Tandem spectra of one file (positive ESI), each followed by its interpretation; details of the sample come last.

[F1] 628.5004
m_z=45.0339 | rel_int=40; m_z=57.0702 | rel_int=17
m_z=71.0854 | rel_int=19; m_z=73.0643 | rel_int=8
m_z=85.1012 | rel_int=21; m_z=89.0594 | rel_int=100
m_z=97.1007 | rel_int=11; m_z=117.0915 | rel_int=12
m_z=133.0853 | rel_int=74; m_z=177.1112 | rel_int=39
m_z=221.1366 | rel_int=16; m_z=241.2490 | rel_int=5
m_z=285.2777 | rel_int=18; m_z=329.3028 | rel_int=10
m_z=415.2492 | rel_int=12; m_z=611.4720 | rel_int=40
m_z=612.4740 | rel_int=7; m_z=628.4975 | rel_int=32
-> Level 3: related to the [M+NH4]+ ion of Polidocanol, CCCCCCCCCCCCOCCOCCOCCOCCOCCOCCOCCOCCOCCO, with +C2H4 (+28.0313 Da). Formula C32H66O10, [M+NH4]+. Suggests C2H4 more (chain two carbons longer, or two methyls). The scaffold is a hypothesis.
Peaks:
m/z 628.4975 precursor
m/z 611.4720 C32H67O10+ loss of NH3
m/z 285.2777 C18H37O2+
m/z 177.1112 C8H17O4+
m/z 133.0853 C6H13O3+
m/z 117.0915 C6H13O2+
m/z 97.1007 C7H13+
m/z 89.0594 C4H9O2+
m/z 85.1012 C6H13+
m/z 73.0643 C4H9O+
m/z 71.0854 C5H11+
m/z 57.0702 C4H9+
m/z 45.0339 C2H5O+

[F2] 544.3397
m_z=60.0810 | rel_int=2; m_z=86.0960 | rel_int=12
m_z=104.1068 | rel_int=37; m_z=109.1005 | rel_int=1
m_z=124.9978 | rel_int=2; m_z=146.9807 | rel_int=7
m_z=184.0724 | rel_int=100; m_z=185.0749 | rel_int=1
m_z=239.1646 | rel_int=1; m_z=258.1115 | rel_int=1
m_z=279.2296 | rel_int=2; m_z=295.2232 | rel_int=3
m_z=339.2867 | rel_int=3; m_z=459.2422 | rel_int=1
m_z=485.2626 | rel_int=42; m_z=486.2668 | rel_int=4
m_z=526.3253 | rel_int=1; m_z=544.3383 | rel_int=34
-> Ion formula C26H52NNaO7P+; adduct and structure open. Class: Glycerophospholipids. Confidence 1.00.
Peaks:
m/z 544.3383 precursor
m/z 485.2626 C23H43NaO7P+ loss of C3H9N
m/z 146.9807 C2H5NaO4P+
m/z 104.1068 C5H14NO+
m/z 86.0960 C5H12N+

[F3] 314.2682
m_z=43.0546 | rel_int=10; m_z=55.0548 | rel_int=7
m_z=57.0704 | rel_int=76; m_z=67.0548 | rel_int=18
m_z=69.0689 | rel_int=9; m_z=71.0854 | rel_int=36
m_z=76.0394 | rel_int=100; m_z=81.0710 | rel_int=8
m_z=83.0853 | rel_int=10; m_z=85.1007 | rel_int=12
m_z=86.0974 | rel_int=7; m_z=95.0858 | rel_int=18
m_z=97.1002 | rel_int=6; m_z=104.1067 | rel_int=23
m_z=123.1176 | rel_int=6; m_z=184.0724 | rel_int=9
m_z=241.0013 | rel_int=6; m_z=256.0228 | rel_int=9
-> Level 3: C18H35NO3 | [M+H]+ | N-palmitoylglycine or isomer | C(CCCCC)CCCCCCCCCC(=O)NCC(=O)O The spectrum does not place double bonds or branches. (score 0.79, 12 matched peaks).
Peaks:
m/z 97.1002 C7H13+
m/z 95.0858 C7H11+
m/z 85.1007 C6H13+
m/z 83.0853 C6H11+
m/z 76.0394 C2H6NO2+
m/z 71.0854 C5H11+
m/z 69.0689 C5H9+
m/z 67.0548 C5H7+
m/z 57.0704 C4H9+
m/z 55.0548 C4H7+

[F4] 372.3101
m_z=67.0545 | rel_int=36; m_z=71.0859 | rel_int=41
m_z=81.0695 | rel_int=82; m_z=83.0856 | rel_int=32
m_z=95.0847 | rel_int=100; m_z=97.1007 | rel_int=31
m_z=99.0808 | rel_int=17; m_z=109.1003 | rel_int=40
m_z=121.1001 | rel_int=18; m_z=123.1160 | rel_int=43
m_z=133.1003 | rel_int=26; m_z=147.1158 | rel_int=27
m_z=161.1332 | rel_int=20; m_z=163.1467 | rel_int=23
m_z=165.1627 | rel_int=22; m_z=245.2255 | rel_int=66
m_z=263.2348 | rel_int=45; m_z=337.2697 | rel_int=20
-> [M+NH4]+ of MG 18:2, C21H38O4; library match, given at the level the spectrum supports. Belongs to monoacylglycerol.
Peaks:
m/z 245.2255 C18H29+ loss of C3H13NO4
m/z 165.1627 C12H21+
m/z 147.1158 C11H15+
m/z 133.1003 C10H13+
m/z 123.1160 C9H15+
m/z 121.1001 C9H13+
m/z 109.1003 C8H13+
m/z 99.0808 C6H11O+
m/z 97.1007 C7H13+
m/z 95.0847 C7H11+
m/z 83.0856 C6H11+
m/z 81.0695 C6H9+
m/z 71.0859 C5H11+

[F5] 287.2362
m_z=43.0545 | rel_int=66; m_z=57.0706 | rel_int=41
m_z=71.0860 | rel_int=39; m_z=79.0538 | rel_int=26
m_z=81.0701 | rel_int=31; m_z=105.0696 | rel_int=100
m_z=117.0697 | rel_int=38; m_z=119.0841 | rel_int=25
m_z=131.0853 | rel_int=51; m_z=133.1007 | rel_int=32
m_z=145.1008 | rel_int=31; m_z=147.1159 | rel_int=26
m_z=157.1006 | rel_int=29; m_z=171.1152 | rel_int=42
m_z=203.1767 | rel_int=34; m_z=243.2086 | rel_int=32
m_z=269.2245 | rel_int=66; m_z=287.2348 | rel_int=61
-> Ion formula C20H31O+; adduct and structure open. Confidence 1.00.
Peaks:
m/z 287.2348 precursor
m/z 157.1006 C12H13+ loss of C8H18O
m/z 147.1159 C11H15+ loss of C9H16O
m/z 145.1008 C11H13+ loss of C9H18O
m/z 133.1007 C10H13+ loss of C10H18O
m/z 131.0853 C10H11+ loss of C10H20O
m/z 117.0697 C9H9+ loss of C11H22O
m/z 105.0696 C8H9+ loss of C12H22O
m/z 81.0701 C6H9+
m/z 79.0538 C6H7+
m/z 71.0860 C5H11+
m/z 57.0706 C4H9+
m/z 43.0545 C3H7+

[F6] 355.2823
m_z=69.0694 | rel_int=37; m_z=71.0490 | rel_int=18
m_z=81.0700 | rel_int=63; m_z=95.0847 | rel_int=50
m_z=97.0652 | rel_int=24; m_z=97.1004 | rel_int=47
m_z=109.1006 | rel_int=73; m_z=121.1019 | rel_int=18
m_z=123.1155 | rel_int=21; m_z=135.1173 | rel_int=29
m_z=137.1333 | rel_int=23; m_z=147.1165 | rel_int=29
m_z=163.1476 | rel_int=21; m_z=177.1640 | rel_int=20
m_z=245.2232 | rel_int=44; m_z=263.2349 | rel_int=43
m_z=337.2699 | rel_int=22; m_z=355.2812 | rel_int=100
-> C21H38O4, [M+H]+: MG 18:2 or an isomer (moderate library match).
Peaks:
m/z 355.2812 precursor
m/z 177.1640 C13H21+ loss of C8H18O4
m/z 163.1476 C12H19+ loss of C9H20O4
m/z 147.1165 C11H15+
m/z 135.1173 C10H15+
m/z 121.1019 C9H13+
m/z 109.1006 C8H13+
m/z 97.1004 C7H13+
m/z 97.0652 C6H9O+
m/z 95.0847 C7H11+
m/z 81.0700 C6H9+

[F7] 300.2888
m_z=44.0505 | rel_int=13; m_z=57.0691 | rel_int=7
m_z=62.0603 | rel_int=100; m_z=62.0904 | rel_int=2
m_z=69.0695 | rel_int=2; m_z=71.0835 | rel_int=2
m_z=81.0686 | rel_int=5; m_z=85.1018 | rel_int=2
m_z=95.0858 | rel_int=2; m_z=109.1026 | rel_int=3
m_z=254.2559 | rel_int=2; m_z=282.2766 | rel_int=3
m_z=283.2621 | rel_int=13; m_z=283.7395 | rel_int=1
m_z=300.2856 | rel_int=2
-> [M+H]+, C18H37NO2, CCCCCCCCCCCCCCCC(=O)NCCO, Palmitoylethanolamide [level 2] Chain isomers are possible. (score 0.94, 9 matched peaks).
Peaks:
m/z 300.2856 precursor
m/z 283.2621 C18H35O2+ loss of NH3
m/z 95.0858 C7H11+
m/z 85.1018 C6H13+
m/z 69.0695 C5H9+
m/z 62.0603 C2H8NO+
m/z 57.0691 C4H9+

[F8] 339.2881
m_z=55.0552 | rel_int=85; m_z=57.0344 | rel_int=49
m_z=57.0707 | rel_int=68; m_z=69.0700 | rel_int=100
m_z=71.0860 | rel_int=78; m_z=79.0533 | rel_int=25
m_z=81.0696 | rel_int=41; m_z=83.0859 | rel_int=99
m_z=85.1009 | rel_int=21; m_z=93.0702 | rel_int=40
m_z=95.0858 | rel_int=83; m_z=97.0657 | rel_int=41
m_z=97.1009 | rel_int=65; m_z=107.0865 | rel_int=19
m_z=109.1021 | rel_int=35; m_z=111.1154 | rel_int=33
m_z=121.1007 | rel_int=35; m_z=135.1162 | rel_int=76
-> Ion C21H39O3+, likely [M+H-H2O]+ of C21H40O4; structure open. Confidence 0.92.
Peaks:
m/z 135.1162 C10H15+
m/z 121.1007 C9H13+
m/z 97.1009 C7H13+
m/z 95.0858 C7H11+
m/z 93.0702 C7H9+
m/z 85.1009 C6H13+
m/z 83.0859 C6H11+
m/z 81.0696 C6H9+
m/z 79.0533 C6H7+
m/z 71.0860 C5H11+
m/z 69.0700 C5H9+
m/z 57.0707 C4H9+

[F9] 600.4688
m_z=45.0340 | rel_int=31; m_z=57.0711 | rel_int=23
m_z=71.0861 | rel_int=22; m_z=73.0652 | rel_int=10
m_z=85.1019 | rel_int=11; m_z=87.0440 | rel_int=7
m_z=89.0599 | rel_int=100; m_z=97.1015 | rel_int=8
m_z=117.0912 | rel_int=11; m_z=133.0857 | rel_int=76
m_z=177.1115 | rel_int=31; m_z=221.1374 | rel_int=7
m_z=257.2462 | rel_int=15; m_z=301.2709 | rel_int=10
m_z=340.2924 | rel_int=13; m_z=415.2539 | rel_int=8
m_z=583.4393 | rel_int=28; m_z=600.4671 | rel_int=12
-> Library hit: Polidocanol; C30H62O10; [M+NH4]+; CCCCCCCCCCCCOCCOCCOCCOCCOCCOCCOCCOCCOCCO. Branching and double-bond position are not determined by this spectrum. Compound class: Organooxygen compounds.
Peaks:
m/z 600.4671 precursor
m/z 583.4393 C30H63O10+ loss of NH3
m/z 415.2539 C18H39O10+ loss of C12H27N
m/z 257.2462 C16H33O2+
m/z 221.1374 C10H21O5+
m/z 177.1115 C8H17O4+
m/z 133.0857 C6H13O3+
m/z 117.0912 C6H13O2+
m/z 97.1015 C7H13+
m/z 89.0599 C4H9O2+
m/z 87.0440 C4H7O2+
m/z 85.1019 C6H13+
m/z 73.0652 C4H9O+
m/z 71.0861 C5H11+
m/z 45.0340 C2H5O+

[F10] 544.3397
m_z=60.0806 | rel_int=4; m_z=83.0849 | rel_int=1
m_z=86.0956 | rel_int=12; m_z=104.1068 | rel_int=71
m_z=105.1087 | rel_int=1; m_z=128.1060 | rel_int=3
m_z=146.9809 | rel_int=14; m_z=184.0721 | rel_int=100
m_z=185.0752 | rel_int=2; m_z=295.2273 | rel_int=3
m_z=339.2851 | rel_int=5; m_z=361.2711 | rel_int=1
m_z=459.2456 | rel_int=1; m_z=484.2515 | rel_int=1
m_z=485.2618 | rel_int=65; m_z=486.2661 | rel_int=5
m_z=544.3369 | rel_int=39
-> Ion formula C26H52NNaO7P+; adduct and structure open. Confidence 1.00.
Peaks:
m/z 544.3369 precursor
m/z 485.2618 C23H43NaO7P+ loss of C3H9N
m/z 339.2851 C19H40NaO3+
m/z 146.9809 C2H5NaO4P+
m/z 104.1068 C5H14NO+
m/z 86.0956 C5H12N+
m/z 60.0806 C3H10N+

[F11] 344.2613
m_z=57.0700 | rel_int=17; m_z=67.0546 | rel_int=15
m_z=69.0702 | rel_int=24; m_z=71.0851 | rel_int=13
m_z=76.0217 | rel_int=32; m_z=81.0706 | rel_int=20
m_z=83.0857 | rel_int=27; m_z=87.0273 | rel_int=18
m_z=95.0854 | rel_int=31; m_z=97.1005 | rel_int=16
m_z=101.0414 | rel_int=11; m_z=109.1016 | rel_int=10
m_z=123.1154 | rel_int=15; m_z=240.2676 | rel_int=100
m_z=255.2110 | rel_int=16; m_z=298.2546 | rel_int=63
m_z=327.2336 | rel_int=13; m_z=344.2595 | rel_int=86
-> Ion C19H38NO2S+, likely [M+H]+ of C19H37NO2S; structure open. Class: Carboxylic acids and derivatives. Confidence 0.86.
Candidates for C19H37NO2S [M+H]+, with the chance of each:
21% CCCCCCCCCCCCCCCC1NC(C(=O)O)CS1 (in silico)
79% something else
Peaks:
m/z 344.2595 precursor
m/z 327.2336 C19H35O2S+ loss of NH3
m/z 298.2546 C18H36NS+ loss of CH2O2
m/z 240.2676 C16H34N+ loss of C3H4O2S
m/z 109.1016 C8H13+
m/z 101.0414 C5H9S+
m/z 97.1005 C7H13+
m/z 95.0854 C7H11+
m/z 83.0857 C6H11+
m/z 81.0706 C6H9+
m/z 76.0217 C2H6NS+
m/z 71.0851 C5H11+
m/z 69.0702 C5H9+
m/z 67.0546 C5H7+
m/z 57.0700 C4H9+

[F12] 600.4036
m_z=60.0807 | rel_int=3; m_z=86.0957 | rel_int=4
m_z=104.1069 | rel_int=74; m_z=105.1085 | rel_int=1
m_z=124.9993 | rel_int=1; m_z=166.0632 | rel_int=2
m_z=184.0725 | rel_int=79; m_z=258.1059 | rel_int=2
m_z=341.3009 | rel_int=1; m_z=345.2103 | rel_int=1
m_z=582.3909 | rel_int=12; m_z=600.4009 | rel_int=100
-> Level 3: LPC 24:4 | C32H58NO7P | [M+H]+.
Peaks:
m/z 600.4009 precursor
m/z 582.3909 C32H57NO6P+ loss of H2O
m/z 184.0725 C5H15NO4P+
m/z 104.1069 C5H14NO+
m/z 86.0957 C5H12N+

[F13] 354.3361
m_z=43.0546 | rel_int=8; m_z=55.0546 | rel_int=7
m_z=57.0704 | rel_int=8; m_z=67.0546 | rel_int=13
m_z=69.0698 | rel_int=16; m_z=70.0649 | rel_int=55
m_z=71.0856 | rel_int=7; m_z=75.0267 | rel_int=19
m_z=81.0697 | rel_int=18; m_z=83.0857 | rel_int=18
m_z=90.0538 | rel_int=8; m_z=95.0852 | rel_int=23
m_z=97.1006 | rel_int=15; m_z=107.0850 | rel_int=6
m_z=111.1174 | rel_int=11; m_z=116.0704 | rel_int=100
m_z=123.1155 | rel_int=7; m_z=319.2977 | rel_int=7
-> Best ion formula, uncertain: C22H44NO2+. Confidence 0.77.
Peaks:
m/z 319.2977 C22H39O+ loss of H2O + NH3
m/z 116.0704 C5H10NO2+
m/z 111.1174 C8H15+
m/z 107.0850 C8H11+
m/z 97.1006 C7H13+
m/z 95.0852 C7H11+
m/z 90.0538 C3H8NO2+
m/z 83.0857 C6H11+
m/z 81.0697 C6H9+
m/z 71.0856 C5H11+
m/z 70.0649 C4H8N+
m/z 69.0698 C5H9+
m/z 67.0546 C5H7+
m/z 57.0704 C4H9+
m/z 55.0546 C4H7+
m/z 43.0546 C3H7+

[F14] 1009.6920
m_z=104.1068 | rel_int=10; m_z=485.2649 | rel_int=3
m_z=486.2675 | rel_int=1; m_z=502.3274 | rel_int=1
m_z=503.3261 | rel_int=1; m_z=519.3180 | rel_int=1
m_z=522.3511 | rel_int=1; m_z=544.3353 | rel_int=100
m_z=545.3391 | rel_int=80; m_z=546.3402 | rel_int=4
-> No annotation.

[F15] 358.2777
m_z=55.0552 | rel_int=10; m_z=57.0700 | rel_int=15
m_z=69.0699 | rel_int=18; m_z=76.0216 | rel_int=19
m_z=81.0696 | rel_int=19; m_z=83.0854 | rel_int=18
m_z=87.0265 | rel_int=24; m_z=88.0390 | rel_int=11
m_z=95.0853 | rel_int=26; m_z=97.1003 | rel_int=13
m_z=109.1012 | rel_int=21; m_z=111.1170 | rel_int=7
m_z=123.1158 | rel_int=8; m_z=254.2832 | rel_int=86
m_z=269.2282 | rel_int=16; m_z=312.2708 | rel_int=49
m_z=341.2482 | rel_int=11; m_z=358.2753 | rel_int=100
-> Ion C20H40NO2S+, likely [M+H]+ of C20H39NO2S; structure open. Confidence 0.92.
Candidates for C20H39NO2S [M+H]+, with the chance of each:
23% CCCCCCCCCCCCCCCCC1NC(C(=O)O)CS1 (in silico)
77% something else
Peaks:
m/z 358.2753 precursor
m/z 312.2708 C19H38NS+ loss of CH2O2
m/z 269.2282 C17H33S+ loss of C3H7NO2
m/z 254.2832 C17H36N+ loss of C3H4O2S
m/z 123.1158 C9H15+
m/z 111.1170 C8H15+
m/z 109.1012 C8H13+
m/z 97.1003 C7H13+
m/z 95.0853 C7H11+
m/z 88.0390 C3H6NO2+
m/z 87.0265 C4H7S+
m/z 83.0854 C6H11+
m/z 81.0696 C6H9+
m/z 76.0216 C2H6NS+
m/z 69.0699 C5H9+
m/z 57.0700 C4H9+

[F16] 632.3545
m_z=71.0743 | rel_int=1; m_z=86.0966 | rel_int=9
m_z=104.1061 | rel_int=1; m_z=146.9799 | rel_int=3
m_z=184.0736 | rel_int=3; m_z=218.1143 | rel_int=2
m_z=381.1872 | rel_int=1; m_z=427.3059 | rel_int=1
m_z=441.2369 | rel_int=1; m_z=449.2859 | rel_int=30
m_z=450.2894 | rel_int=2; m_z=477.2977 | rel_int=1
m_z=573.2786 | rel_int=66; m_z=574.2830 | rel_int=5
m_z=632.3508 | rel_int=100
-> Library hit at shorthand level: PC 21:1;O2 | C29H56NO10P | [M+Na]+. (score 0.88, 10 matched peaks).
Peaks:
m/z 632.3508 precursor
m/z 573.2786 C26H47NaO10P+ loss of C3H9N
m/z 449.2859 C24H42NaO6+ loss of C5H14NO4P
m/z 427.3059 C24H43O6+
m/z 104.1061 C5H14NO+
m/z 86.0966 C5H12N+

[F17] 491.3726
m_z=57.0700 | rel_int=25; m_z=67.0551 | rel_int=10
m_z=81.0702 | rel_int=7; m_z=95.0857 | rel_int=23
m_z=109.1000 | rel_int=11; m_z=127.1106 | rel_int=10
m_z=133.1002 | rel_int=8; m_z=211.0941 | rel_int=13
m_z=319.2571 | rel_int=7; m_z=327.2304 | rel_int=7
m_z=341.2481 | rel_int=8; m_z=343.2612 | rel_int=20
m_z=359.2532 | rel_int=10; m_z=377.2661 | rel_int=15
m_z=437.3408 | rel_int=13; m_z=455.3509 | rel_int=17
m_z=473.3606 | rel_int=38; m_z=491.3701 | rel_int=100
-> Ion formula C30H51O5+; adduct and structure open. Confidence 0.99.
Peaks:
m/z 491.3701 precursor
m/z 473.3606 C30H49O4+ loss of H2O
m/z 455.3509 C30H47O3+ loss of 2 H2O
m/z 437.3408 C30H45O2+ loss of 3 H2O
m/z 343.2612 C23H35O2+ loss of C7H16O3
m/z 133.1002 C10H13+
m/z 127.1106 C8H15O+
m/z 109.1000 C8H13+
m/z 95.0857 C7H11+
m/z 81.0702 C6H9+
m/z 67.0551 C5H7+
m/z 57.0700 C4H9+

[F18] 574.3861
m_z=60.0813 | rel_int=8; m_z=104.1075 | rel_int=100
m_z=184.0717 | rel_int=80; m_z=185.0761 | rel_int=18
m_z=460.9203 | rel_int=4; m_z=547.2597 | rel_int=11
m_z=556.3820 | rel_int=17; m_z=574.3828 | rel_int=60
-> Level 3: LPC 22:3 | C30H56NO7P | [M+H]+.
Peaks:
m/z 574.3828 precursor
m/z 184.0717 C9H12O4+•
m/z 104.1075 C5H14NO+
m/z 60.0813 C3H10N+

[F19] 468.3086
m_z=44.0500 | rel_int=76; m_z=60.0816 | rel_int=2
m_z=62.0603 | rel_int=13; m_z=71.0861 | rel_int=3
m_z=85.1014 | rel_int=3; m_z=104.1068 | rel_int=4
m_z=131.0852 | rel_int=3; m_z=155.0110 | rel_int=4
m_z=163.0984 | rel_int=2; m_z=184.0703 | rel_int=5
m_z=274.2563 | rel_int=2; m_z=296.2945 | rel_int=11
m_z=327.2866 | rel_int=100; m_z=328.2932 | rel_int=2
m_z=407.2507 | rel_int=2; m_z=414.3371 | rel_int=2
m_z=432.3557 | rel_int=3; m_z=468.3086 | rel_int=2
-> Level 4: C22H47NO7P+.
Peaks:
m/z 468.3086 precursor
m/z 296.2945 C19H38NO+ loss of C3H9O6P
m/z 62.0603 C2H8NO+
m/z 44.0500 C2H6N+

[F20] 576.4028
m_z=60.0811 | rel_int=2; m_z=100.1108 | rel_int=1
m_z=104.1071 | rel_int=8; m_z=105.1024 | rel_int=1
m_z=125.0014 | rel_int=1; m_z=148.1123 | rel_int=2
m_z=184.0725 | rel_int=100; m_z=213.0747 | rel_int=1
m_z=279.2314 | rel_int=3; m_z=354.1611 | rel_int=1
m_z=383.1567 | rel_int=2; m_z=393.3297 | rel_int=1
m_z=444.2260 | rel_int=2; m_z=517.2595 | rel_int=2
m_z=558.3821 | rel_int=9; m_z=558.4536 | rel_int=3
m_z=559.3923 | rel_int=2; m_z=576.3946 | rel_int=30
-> Level 3: LPC 22:2 | C30H58NO7P | [M+H]+. The chain is known only by its carbons and double bonds.
Peaks:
m/z 576.3946 precursor
m/z 184.0725 C5H15NO4P+
m/z 104.1071 C5H14NO+

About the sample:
Source: Homo sapiens
Acquired on: 6545 Q-TOF LC/MS
Title: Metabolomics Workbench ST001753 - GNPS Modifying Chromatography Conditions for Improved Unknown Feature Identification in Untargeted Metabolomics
Keywords: GNPS
Accession: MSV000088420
